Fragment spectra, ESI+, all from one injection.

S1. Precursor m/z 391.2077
strong (>30%): 149.021 [C8H5O3+] 391.205 [precursor]
medium (5-30%): 239.140 [C17H19O+] 271.130 [C17H19O3+] 271.166 [C18H23O2+] 281.150 [C19H21O2+] 285.145 [C18H21O3+] 299.124 299.160 [C19H23O3+ loss of C3H8O3] 313.139 [C19H21O4+ loss of C3H10O2] 313.176 [C20H25O3+ loss of C2H6O3] 327.155 [C20H23O4+ loss of C2H8O2] 331.150 [C19H23O5+ loss of C3H8O] 331.186 [C20H27O4+ loss of C2H4O2] 341.170 [C21H25O4+ loss of CH6O2] 359.144 359.180 [C21H27O5+ loss of CH4O] 373.196 [C22H29O5+ loss of H2O]
What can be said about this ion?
The ion is C22H31O6+. tR 8.6 min.

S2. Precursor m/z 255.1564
strong (>30%): 167.141 [C11H19O+ loss of C3H4O3] 195.135 [C12H19O2+ loss of C2H4O2] 223.130 [C13H19O3+ loss of CH4O] 241.140 [C13H21O4+ loss of CH2]
medium (5-30%): 125.058 [C7H9O2+] 131.084 [C10H11+] 135.115 [C10H15+] 145.099 [C11H13+] 149.131 [C11H17+] 159.115 [C12H15+ loss of C2H8O4] 163.110 [C11H15O+ loss of C3H8O3] 169.099 [C13H13+ loss of CH10O4] 177.125 [C12H17O+ loss of C2H6O3] 187.109 [C13H15O+ loss of CH8O3] 205.120 [C13H17O2+ loss of CH6O2]
weak (<5%): 133.100 [C10H13+] 139.074 [C8H11O2+] 255.156 [precursor]
What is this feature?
The ion is C14H23O4+. Possibly formed in the source. tR 8.6 min.

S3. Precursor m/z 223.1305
strong (>30%): 121.100 [C9H13+] 125.058 [C7H9O2+ loss of C6H10O] 129.053 [C6H9O3+ loss of C7H10] 131.084 [C10H11+ loss of C3H8O3] 135.115 [C10H15+ loss of C3H4O3] 145.099 [C11H13+ loss of C2H6O3] 149.021 149.131 [C11H17+ loss of C2H2O3] 159.115 [C12H15+ loss of CH2O2 + H2O] 163.110 [C11H15O+ loss of C2H4O2] 167.141 [C11H19O+ loss of C2O2] 173.130 177.125 [C12H17O+ loss of CH2O2] 187.109 [C13H15O+ loss of 2 H2O] 191.141 195.135 [C12H19O2+ loss of CO] 205.120 [C13H17O2+ loss of H2O] 223.130 [precursor]
Identity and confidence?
The ion is C13H19O3+. Possibly formed in the source. tR 8.6 min.

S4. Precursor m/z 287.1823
strong (>30%): 167.141 [C11H19O+] 195.136 [C12H19O2+ loss of C3H8O3] 223.130 [C13H19O3+ loss of C2H8O2] 241.140 [C13H21O4+ loss of C2H6O]
medium (5-30%): 131.084 [C10H11+] 135.115 [C10H15+] 145.099 [C11H13+] 149.131 [C11H17+] 159.115 [C12H15+] 169.099 [C13H13+] 173.130 [C13H17+] 177.125 [C12H17O+] 187.109 [C13H15O+] 191.141 [C13H19O+ loss of C2H8O4] 205.120 [C13H17O2+ loss of C2H10O3] 227.104 227.140 269.150
What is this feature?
C15H27O5+; most likely C15H26O5 as [M+H]+. No structure assigned. tR 8.6 min.

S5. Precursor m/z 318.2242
strong (>30%): 173.130 [C13H17+] 191.141 [C13H19O+] 223.167 [C14H23O2+ loss of C2H9NO3]
medium (5-30%): 125.058 [C7H9O2+] 131.084 [C10H11+] 139.074 [C8H11O2+] 147.115 [C11H15+] 149.131 [C11H17+] 163.146 [C12H19+] 175.146 [C13H19+] 193.156 [C13H21O+] 201.125 [C14H17O+] 219.135 [C14H19O2+ loss of C2H13NO3] 237.146 [C14H21O3+ loss of C2H11NO2] 251.161 [C15H23O3+ loss of CH9NO2] 269.171 [C15H25O4+ loss of CH7NO] 277.138 286.176
Best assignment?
The ion is C16H32NO5+. tR 8.6 min.

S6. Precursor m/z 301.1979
strong (>30%): 173.130 [C13H17+] 191.141 [C13H19O+] 223.167 [C14H23O2+ loss of C2H6O3]
medium (5-30%): 121.100 [C9H13+] 131.084 [C10H11+] 135.079 [C9H11O+] 145.099 [C11H13+] 147.115 [C11H15+] 149.131 [C11H17+] 157.099 [C12H13+] 163.146 [C12H19+] 175.146 [C13H19+] 201.125 [C14H17O+] 219.135 [C14H19O2+ loss of C2H10O3] 237.146 [C14H21O3+ loss of C2H8O2] 241.119 241.155 251.197
What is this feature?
C16H29O5+; most likely C16H28O5 as [M+H]+. No structure assigned. tR 8.6 min.

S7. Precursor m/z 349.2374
strong (>30%): 217.192 [C16H25+] 235.203 [C16H27O+] 271.224 [C16H31O3+ loss of C2H6OS] 349.236 [precursor]
medium (5-30%): 121.100 [C9H13+] 123.115 [C9H15+] 133.100 [C10H13+] 135.115 [C10H15+] 147.115 [C11H15+] 151.110 [C10H15O+] 151.146 [C11H19+] 161.131 [C12H17+] 165.125 [C11H17O+] 179.141 [C12H19O+] 225.219 [C15H29O+] 253.213 [C16H29O2+ loss of C2H8O2S] 317.171 317.210 [C17H33O3S+ loss of CH4O]
Annotation?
Formula C18H36O4S ([M+H]+), rings plus double bonds: 1. No structure assigned. tR 8.7 min.

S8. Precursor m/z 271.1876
strong (>30%): 221.151 [C14H21O2+ loss of CH6O2] 239.161 [C14H23O3+ loss of CH4O]
medium (5-30%): 123.079 [C8H11O+] 133.100 [C10H13+] 137.095 [C9H13O+] 175.146 [C13H19+ loss of C2H8O4] 185.130 [C14H17+ loss of CH10O4] 193.156 [C13H21O+ loss of C2H6O3] 203.141 [C14H19O+ loss of CH8O3] 257.172 [C14H25O4+ loss of CH2]
weak (<5%): 151.110 [C10H15O+] 161.131 [C12H17+] 179.105
Which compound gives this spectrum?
C15H27O4+; most likely C15H26O4 as [M+H]+. No structure assigned. tR 8.7 min.

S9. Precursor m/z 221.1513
strong (>30%): 123.079 [C8H11O+ loss of C6H10O] 133.100 [C10H13+ loss of C4H8O2] 137.094 [C9H13O+ loss of C5H8O] 161.094 [C11H13O+ loss of C3H8O] 161.131 [C12H17+ loss of C2H4O2] 175.146 [C13H19+ loss of CH2O2] 185.130 [C14H17+ loss of 2 H2O] 203.141 [C14H19O+ loss of H2O] 221.151 [precursor]
medium (5-30%): 121.100 [C9H13+] 129.068 135.115 [C10H15+ loss of C4H6O2] 143.084 [C11H11+ loss of C3H10O2] 147.079 [C10H11O+ loss of C4H10O] 147.115 [C11H15+ loss of C3H6O2] 163.037 189.089 193.156 [C13H21O+ loss of CO]
What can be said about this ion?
The ion is C14H21O2+. Co-elutes with S8, which gives this ion as a fragment: possibly formed in the source. tR 8.7 min.

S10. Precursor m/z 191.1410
strong (>30%): 191.141 [precursor]
medium (5-30%): 121.063 [C8H9O+ loss of C5H10] 121.100 [C9H13+ loss of C4H6O] 123.079 [C8H11O+ loss of C5H8] 131.084 [C10H11+ loss of C3H8O] 133.100 [C10H13+ loss of C3H6O] 135.079 [C9H11O+ loss of C4H8] 135.115 [C10H15+ loss of C3H4O] 145.099 [C11H13+ loss of C2H6O] 147.115 [C11H15+ loss of C2H4O] 149.094 [C10H13O+ loss of C3H6] 149.131 [C11H17+ loss of C2H2O] 173.130 [C13H17+ loss of H2O]
weak (<5%): 150.025 158.107 159.079 163.110 [C11H15O+ loss of C2H4] 173.094
Annotation?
The ion is C13H19O+. tR 8.7 min.

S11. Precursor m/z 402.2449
strong (>30%): 185.079 [C9H13O4+] 265.177 [C16H25O3+] 303.156 [C18H23O4+ loss of C2H13NO3] 335.181 [C19H27O5+ loss of CH9NO2] 385.218 [C20H33O7+ loss of NH3]
medium (5-30%): 123.079 [C8H11O+] 125.058 [C7H9O2+] 151.074 [C9H11O2+] 153.053 [C8H9O3+] 183.099 [C10H15O3+] 203.125 [C10H19O4+] 275.161 [C17H23O3+] 281.135 307.187 [C18H27O4+ loss of C2H9NO3] 317.171 [C19H25O4+ loss of CH11NO3] 321.166 [C18H25O5+ loss of C2H11NO2] 349.197 [C20H29O5+ loss of 2 H2O + NH3] 353.192 [C19H29O6+ loss of CH7NO]
Best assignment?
C20H36NO7+; most likely C20H32O7 as [M+NH4]+. No structure assigned. tR 8.8 min.

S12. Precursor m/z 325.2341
strong (>30%): 133.100 [C10H13+] 145.099 [C11H13+] 149.094 [C10H13O+] 257.187 [C18H25O+ loss of CH8O3] 275.197 [C18H27O2+ loss of CH6O2] 279.192 [C17H27O3+ loss of C2H6O] 289.213 [C19H29O2+ loss of 2 H2O] 293.208 [C18H29O3+ loss of CH4O] 307.223 [C19H31O3+ loss of H2O]
medium (5-30%): 121.100 [C9H13+] 137.095 [C9H13O+] 147.115 [C11H15+] 151.110 [C10H15O+] 159.115 [C12H15+] 163.110 [C11H15O+] 173.130 [C13H17+] 293.171 325.230 [precursor]
Best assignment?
The ion is C19H33O4+. tR 8.8 min.

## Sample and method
Instrument: Orbitrap Fusion
Preparation in this study: Positive mode LC-MS/MS on an Orbitrap Fusion; MS2 acquisition.
Sample: method: positive mode, MS2, Orbitrap Fusion
Data set: DOM Interlab-LCMS 2021 - lab20
Tags: Marine DOM, algal extracts, interlab study
